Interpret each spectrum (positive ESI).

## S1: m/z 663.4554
# TALL (20-100%)
383.139 [C22H24O4P+] / 439.207 / 495.268 [C30H40O4P+] / 496.271 / 551.329 [C34H48O4P+] / 607.391 [C38H56O4P+ loss of C4H8] / 663.455 [C42H64O4P+ precursor]
# MEDIUM (5-20%)
327.080 / 552.334 / 608.398 [C38H57O4P+•]
Result: C42H63O4P, seen as [M+H]+. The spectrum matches Tris(2,4-di-tert-butylphenyl)phosphate, CC(C)(C)c1ccc(OP(=O)(Oc2ccc(C(C)(C)C)cc2C(C)(C)C)Oc2ccc(C(C)(C)C)cc2C(C)(C)C)c(C(C)(C)C)c1 (MSI level 2). (Organic acids and derivatives / Organic phosphoric acids and derivatives). Retention time: 10.3 min.

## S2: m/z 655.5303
# TALL (20-100%)
135.079 / 309.256 [C23H33+] / 355.264 [C24H35O2+]
# MEDIUM (5-20%)
145.098 / 310.261 / 337.254 [C24H33O+] / 356.266 / 373.274 [C24H37O3+] / 374.273 / 653.503
Result: The ion is C42H71O5+. Class: Steroids and steroid derivatives. Retention time: 9.8 min.

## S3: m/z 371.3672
# TALL (20-100%)
95.086 [C7H11+] / 97.101 [C7H13+] / 109.101 [C8H13+] / 123.115 / 135.115 / 137.133 [C10H17+] / 149.132 [C11H17+] / 163.148 [C12H19+] / 191.179 [C14H23+] / 371.367 [C27H47+ precursor]
Result: The ion is C27H47+. Class: Steroids and steroid derivatives. Retention time: 9.8 min.

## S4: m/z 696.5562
# TALL (20-100%)
416.316 [C26H42NO3+] / 417.319
# MEDIUM (5-20%)
177.132 / 177.166 / 323.273 [C24H35+] / 341.282 [C24H37O+] / 401.234 [C24H33O5+] / 413.271 / 416.244 [C24H34NO5+] / 693.533
Result: The ion is C44H74NO5+. Retention time: 9.8 min.
Chance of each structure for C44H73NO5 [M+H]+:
- CCCCCC=CCC=CCCCCCCCC(=O)OC1CCC2(C)C(CCC3C2CCC2(C)C(C(C)CCC(=O)NCC(=O)O)CCC32)C1 20%
- CCCCCC=CCC=CCCCCCCCC(=O)OC(COC(=O)CCCCCCCC=CCCCCCCCCO)Nc1ccccc1 (in silico) 5%
- other 75%

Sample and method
Sample origin: Homo sapiens
Acquired on: maXis
Material: feces
Title: Danone fermentation study
Tags: fecal, fermentation, fermented foods
